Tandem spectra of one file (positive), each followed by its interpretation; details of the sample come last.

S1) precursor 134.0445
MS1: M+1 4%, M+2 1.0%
large (>10%): 74.0236 [C2H4NO2+ (C2H4O2 lost)] 88.0392 [C3H6NO2+ (CH2O2 lost)] 46.0286 [CH4NO+ (C3H4O3 lost)] 43.0178 [C2H3O+ (C2H5NO3 lost)]
small (<10%): 70.0288 [C3H4NO+ (CH2O2 + H2O lost)] 116.0343 [C4H6NO3+ (H2O lost)] 134.0455 [precursor] 72.0809
Call: Level 2: Aspartic acid | C4H7NO4 | [M+H]+ | O=C(O)CC(N)C(=O)O. (Organic acids and derivatives > Carboxylic acids and derivatives). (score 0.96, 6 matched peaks). tR 11.9 min. Energy setting: 50.

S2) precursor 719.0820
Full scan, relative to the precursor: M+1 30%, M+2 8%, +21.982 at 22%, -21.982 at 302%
large (>10%): 159.0278 371.0375 120.9665 119.0104 [C5H4NaO2+] 234.9984 650.5170 175.2088 128.0857 184.0056
Call: The ion is C20H26N8NaO16P2+. Likely class: Purine nucleotides. Confidence 0.98. tR 11.9 min. Energy setting: 50.

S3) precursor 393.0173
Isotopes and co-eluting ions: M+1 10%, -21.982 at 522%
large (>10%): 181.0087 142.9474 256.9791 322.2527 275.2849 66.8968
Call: Unknown. tR 11.9 min. Energy setting: 50.

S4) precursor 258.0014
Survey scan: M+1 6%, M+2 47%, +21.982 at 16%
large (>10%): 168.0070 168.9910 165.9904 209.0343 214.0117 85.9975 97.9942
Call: Unassigned. tR 12.1 min. Energy setting: 50.

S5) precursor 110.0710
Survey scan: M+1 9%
large (>10%): 110.0711 [precursor] 83.0602 [C4H7N2+ (HCN lost)] 93.0445 [C5H5N2+ (NH3 lost)]
small (<10%): 56.0493 [C3H6N+ (C2H2N2 lost)] 81.0445 [C4H5N2+ (CH3N lost)]
Call: The ion is C5H8N3+. May be an in-source fragment. Confidence 1.00. tR 12.1 min. Energy setting: 50.

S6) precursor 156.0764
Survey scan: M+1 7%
large (>10%): 110.0711 [C5H8N3+ histidine immonium] 156.0766 [precursor]
small (<10%): 83.0602 [C4H7N2+ (*Cc1cnc[nH]1)] 95.0602 [C5H7N2+ (CH3NO2 lost)] 93.0446 [C5H5N2+ (CH5NO2 lost)] 82.0524
Call: histidine, C6H9N3O2, [M+H]+, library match (level 2). SMILES NC(Cc1cnc[nH]1)C(=O)O. (Carboxylic acids and derivatives). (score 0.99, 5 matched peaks). tR 12.1 min. Energy setting: 50.

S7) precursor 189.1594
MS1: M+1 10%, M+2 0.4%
large (>10%): 84.0807 [C5H10N+ (C4H11NO2 lost)] 130.0862 [C6H12NO2+ (C3H9N lost)] 60.0807 [C3H10N+ protonated trimethylamine] 189.1595 [precursor]
small (<10%): 144.1383 [C8H18NO+ (CH3NO lost)] 67.0542 [C5H7+ (C4H14N2O2 lost)]
Call: Neutral formula C9H20N2O2 ([M+H]+); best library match Nepsilon,nepsilon,nepsilon-trimethyllysine, SMILES C[N+](C)(C)CCCCC(N)C(=O)[O-]. A positional isomer or stereoisomer could give the same spectrum. Compound class: Carboxylic acids and derivatives. tR 12.2 min. Energy setting: 50.

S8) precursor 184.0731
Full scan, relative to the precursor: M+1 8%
large (>10%): 86.0962 [C5H12N+ (H3PO4 lost)] 184.0728 [precursor] 124.9998 [C2H6O4P+ (C3H9N lost)] 72.0808 [C4H10N+ (CH5O4P lost)] 60.0808 [C3H10N+ protonated trimethylamine]
Call: [M]+ of C5H15NO4P: Phosphocholine, C[N+](C)(C)CCOP(=O)([O-])O. Confidence 0.96. tR 12.3 min. Energy setting: 50.
Chance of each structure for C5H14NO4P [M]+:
  Phosphocholine, C[N+](C)(C)CCOP(=O)([O-])O (0.96)
  none of these (0.04)

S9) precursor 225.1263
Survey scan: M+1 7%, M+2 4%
large (>10%): 58.0650 [C3H8N+ (C5H13NO3S lost)] 168.0686 [C5H14NO3S+ (C3H7N lost)] 225.1268 [precursor]
small (<10%): 123.0112 [C3H7O3S+ (C5H14N2 lost)]
Call: The ion is C8H21N2O3S+. Likely class: Organic sulfonic acids and derivatives. Confidence 1.00. tR 12.3 min. Energy setting: 50.
Chance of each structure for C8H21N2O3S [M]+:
  3-aminopropyl-dimethyl-(3-sulfopropyl)azanium, C[N+](C)(CCCN)CCCS(=O)(=O)O (0.30)
  none of these (0.70)

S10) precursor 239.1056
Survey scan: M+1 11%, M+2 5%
large (>10%): 239.1057 [precursor] 89.0597 [C4H9O2+ (C4H10N2O2S lost)] 131.1179 [C6H15N2O+ (C2H4O3S lost)] 88.0758 [C4H10NO+ (C4H9NO3S lost)] 70.0651 [C4H8N+ (C4H11NO4S lost)] 112.1000
small (<10%): 143.8812 152.0364 81.0559
Call: [M+H]+ of C8H18N2O4S: 4-(2-Hydroxyethyl)-1-piperazineethanesulfonic acid, O=S(=O)(O)CCN1CCN(CCO)CC1, or an isomer much like it. Likely class: Diazinanes. Confidence 0.93. tR 12.4 min. Energy setting: 50.
Chance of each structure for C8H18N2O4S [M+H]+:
  4-(2-Hydroxyethyl)-1-piperazineethanesulfonic acid, O=S(=O)(O)CCN1CCN(CCO)CC1 (0.48)
  none of these (0.52)

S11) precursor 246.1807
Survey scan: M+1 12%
large (>10%): 100.0755 [C5H10NO+ (C6H14N2O2 lost)] 246.1810 [precursor] 117.1021 [C5H13N2O+ (C6H11NO2 lost)] 58.0650 [C3H8N+ (C8H16N2O3 lost)] 84.0806 [C5H10N+ (C6H14N2O3 lost)]
small (<10%): 60.0806 [C3H10N+ (C8H14N2O3 lost)] 118.0861 [C5H12NO2+ (C6H12N2O lost)] 82.0649 [C5H8N+ (C6H16N2O3 lost)] 59.0729 128.0707 [C6H10NO2+ (C5H14N2O lost)]
Call: The ion is C11H24N3O3+. Likely class: Carboxylic acids and derivatives. Confidence 1.00. tR 12.4 min. Energy setting: 50.
Chance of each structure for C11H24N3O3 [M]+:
  C[N+](C)(C)CC(=O)NCCCCC(N)C(=O)O (0.22)
  C[N+](C)(C)CC(=O)NC(CCCCN)C(=O)O (in silico) (0.12)
  none of these (0.66)

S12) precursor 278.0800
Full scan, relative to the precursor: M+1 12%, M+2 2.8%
large (>10%): 95.0602 [C5H7N2+ (C4H9NO5S lost)] 60.0808 [C3H10N+] 198.1235 [C9H16N3O2+ (SO3 lost)] 278.0814 [precursor] 154.1337 [C8H16N3+ (CO5S lost)] 139.0500 [C6H7N2O2+ (C3H9NO3S lost)] 219.1150
small (<10%): 121.0211
Call: Likely formula C9H16N3O5S ([M]+, ion C9H16N3O5S+). Likely class: Carboxylic acids and derivatives. Confidence 0.92. tR 12.5 min. Energy setting: 50.
Chance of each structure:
  C[N+](C)(C)C(Cc1cnc(S(=O)(=O)O)[nH]1)C(=O)[O-] as [M]+ (0.15)
  C[N+](C)(C)C(Cc1cn(S(=O)(=O)O)cn1)C(=O)O as [M]+ (in silico) (0.09)
  none of these (0.76)

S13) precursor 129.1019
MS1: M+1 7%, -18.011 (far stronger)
large (>10%): 129.1016 [precursor] 112.0995 112.1120 58.0652 [C3H8N+ (C3H5NO lost)] 84.0810 [C5H10N+ (CH3NO lost)] 83.0601 [C4H7N2+ (C2H6O lost)] 101.8632
Call: The ion is C6H13N2O+. Confidence 1.00. tR 12.7 min. Energy setting: 50.
Chance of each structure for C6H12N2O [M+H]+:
  1-oxido-4-aza-1-azoniabicyclo[2.2.2]octane, [O-][N+]12CCN(CC1)CC2 (0.22)
  6-hydroxy-1,6-diazabicyclo[3.2.1]octane, ON1CN2CCCC1C2 (0.04)
  none of these (0.74)

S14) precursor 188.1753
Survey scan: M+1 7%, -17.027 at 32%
large (>10%): 72.0807 [C4H10N+ (C5H12N2O lost)] 100.0754 [C5H10NO+ (C4H12N2 lost)] 171.1493 [C9H19N2O+ (NH3 lost)] 188.1758 [precursor]
small (<10%): 72.0445 [C3H6NO+ (C6H16N2 lost)] 58.0650 [C3H8N+ (C6H14N2O lost)] 48.9365
Call: Formula C9H21N3O, ion [M+H]+. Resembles N1-Acetylspermidine (CC(=O)NCCCNCCCCN) but not peak for peak; possibly an isomer. Belongs to Organic acids and derivatives / Carboximidic acids and derivatives. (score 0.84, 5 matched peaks). tR 12.8 min. Energy setting: 50.

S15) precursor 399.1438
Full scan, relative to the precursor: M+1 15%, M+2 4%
large (>10%): 136.0616 [C5H6N5+ protonated adenine] 97.0283 [C5H5O2+] 250.0934 [C10H12N5O3+ (*CC1OC(n2cnc3c(N)ncnc32)C(O)C1O)] 102.0547 [C4H8NO2+] 56.0495 [C3H6N+]
small (<10%): 74.0234 61.0107 [C2H5S+] 69.0334 74.0599 [C3H8NO+] 86.1103 256.8541 201.7661 75.0266
Call: Putatively S-adenosyl-L-methionine (C15H22N6O5S, [M+H]+): C[S+](CCC(N)C(=O)[O-])CC1OC(n2cnc3c(N)ncnc32)C(O)C1O. (Nucleosides, nucleotides, and analogues / 5-deoxyribonucleosides). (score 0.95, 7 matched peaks). tR 13.0 min. Energy setting: 50.

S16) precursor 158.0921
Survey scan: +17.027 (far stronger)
large (>10%): 158.0921 [precursor] 70.0650 [C4H8N+ (C2H4N2O2 lost)] 112.0868 [C5H10N3+ (CH2O2 lost)] 116.0709 [C5H10NO2+ (CH2N2 lost)] 72.0811 [C4H10N+ (C2H2N2O2 lost)]
Call: Likely formula C6H11N3O2 ([M+H]+, ion C6H12N3O2+). Likely class: Carboxylic acids and derivatives. Confidence 0.96. tR 13.1 min. Energy setting: 50.
Chance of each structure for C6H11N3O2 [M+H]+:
  2-amino-5-(cyanoamino)pentanoic acid, N#CNCCCC(N)C(=O)O (0.30)
  NC1=NCCCC(C(=O)O)N1 (0.23)
  2-amino-2-(propyliminomethylimino)acetic acid, CCCN=CN=C(N)C(=O)O (0.04)
  none of these (0.43)

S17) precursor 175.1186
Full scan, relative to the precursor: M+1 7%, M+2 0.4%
large (>10%): 70.0650 [C4H8N+ (C2H7N3O2 lost)] 60.0555 175.1187 [precursor] 116.0705 [C5H10NO2+ (*CCCC(N)C(=O)O)] 130.0974 [C5H12N3O+ (CH3NO lost)]
small (<10%): 158.0923 [C6H12N3O2+ (NH3 lost)] 72.0807 [C4H10N+ (C2H5N3O2 lost)] 112.0866 [C5H10N3+ (CH5NO2 lost)]
Call: [M+H]+, C6H14N4O2, N=C(N)NCCCC(N)C(=O)O, Arginine [level 2]. (Organic acids and derivatives / Carboxylic acids and derivatives). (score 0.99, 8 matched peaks). tR 13.1 min. Energy setting: 50.

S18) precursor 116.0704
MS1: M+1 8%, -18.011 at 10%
large (>10%): 70.0650 [C4H8N+ (CH2O2 lost)] 116.0704 [precursor]
small (<10%): 72.0809 [C4H10N+ (CO2 lost)] 98.0964
Call: The ion is C5H10NO2+. Likely class: Carboxylic acids and derivatives. May be an in-source fragment. Confidence 1.00. tR 13.1 min. Energy setting: 50.

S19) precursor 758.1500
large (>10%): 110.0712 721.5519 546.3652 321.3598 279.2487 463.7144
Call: Unassigned. tR 13.1 min. Energy setting: 50.

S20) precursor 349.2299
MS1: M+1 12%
large (>10%): 137.0457 [C5H5N4O+] 175.1189 [C6H15N4O2+ (C6H14N4O2 lost)] 70.0651 [C4H8N+] 60.0555 116.0708 [C5H10NO2+] 97.0284 [C5H5O2+]
small (<10%): 158.0921 [C6H12N3O2+ (C6H17N5O2 lost)] 260.1509 174.0841 105.9538 72.0342
Call: The ion is C12H29N8O4+. Likely class: Carboxylic acids and derivatives. Confidence 0.98. tR 13.1 min. Energy setting: 50.

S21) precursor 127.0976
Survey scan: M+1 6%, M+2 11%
large (>10%): 85.0759 [C4H9N2+ (CH2N2 lost)] 127.0977 [precursor] 110.0712 [C5H8N3+ (NH3 lost)] 68.0493 [C4H6N+ (CH5N3 lost)] 43.0291
small (<10%): 113.9413
Call: Likely formula C5H10N4 ([M+H]+, ion C5H11N4+). Likely class: Organonitrogen compounds. Confidence 0.87. tR 13.1 min. Energy setting: 50.
Chance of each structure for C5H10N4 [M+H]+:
  2-(3-cyanopropyl)guanidine, N#CCCCN=C(N)N (0.49)
  5,6-dihydro-1H-pyridazine-2-carboximidamide, N=C(N)N1C=CCCN1 (0.04)
  none of these (0.47)

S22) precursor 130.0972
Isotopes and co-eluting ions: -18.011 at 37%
large (>10%): 70.0651 [C4H8N+ (CH4N2O lost)] 71.0491 [C4H7O+ (CH5N3 lost)] 130.0977 [precursor] 57.0698 [C4H9+ (CH3N3O lost)] 60.0555 84.0807 74.0965 [C4H12N+ (CN2O lost)] 43.0542 [C3H7+ (C2H5N3O lost)] 41.0386 [C3H5+ (C2H7N3O lost)] 88.0755 [C4H10NO+ (CH2N2 lost)]
small (<10%): 84.0445 [C4H6NO+ (CH6N2 lost)] 43.0293
Call: The ion is C5H12N3O+. May be an in-source fragment. Confidence 0.99. tR 13.1 min. Energy setting: 50.

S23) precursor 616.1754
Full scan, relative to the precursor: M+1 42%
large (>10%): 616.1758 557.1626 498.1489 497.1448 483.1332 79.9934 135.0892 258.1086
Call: Unknown. tR 13.3 min. Energy setting: 50.

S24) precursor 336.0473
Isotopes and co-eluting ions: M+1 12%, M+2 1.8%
large (>10%): 124.0392 [C6H6NO2+ (*[n+]1cccc(C(=O)[O-])c1)] 97.0283 [C5H5O2+]
Call: [M+H]+ of C11H14NO9P: nicotinate mononucleotide, O=C([O-])c1ccc[n+](C2OC(COP(=O)(O)O)C(O)C2O)c1. Likely class: Pyrimidine nucleotides. Confidence 0.95. tR 13.3 min. Energy setting: 50.
Chance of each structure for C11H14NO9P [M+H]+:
  nicotinate mononucleotide, O=C([O-])c1ccc[n+](C2OC(COP(=O)(O)O)C(O)C2O)c1 (0.95)
  none of these (0.05)

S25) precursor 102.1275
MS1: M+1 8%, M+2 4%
large (>10%): 102.1276 [precursor] 74.0965 [C4H12N+ (C2H4 lost)]
small (<10%): 58.0651 [C3H8N+ (C3H8 lost)] 46.0651 [C2H8N+ (C4H8 lost)] 56.0497 91.9603
Call: The ion is C6H16N+. Likely class: Organonitrogen compounds. Confidence 1.00. tR 13.5 min. Energy setting: 50.

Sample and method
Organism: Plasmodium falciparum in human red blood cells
Mass spectrometer: Thermo Orbitrap Exploris 240
Run details: health: infected; time: 12 h; strain: PfD7-GFP; treatment: vehicle (DMSO); material: red blood cells; chromatography: HILIC; Atlantis Premier BEH Z-HILIC (100 x 2.1mm, 1.7um)
Study: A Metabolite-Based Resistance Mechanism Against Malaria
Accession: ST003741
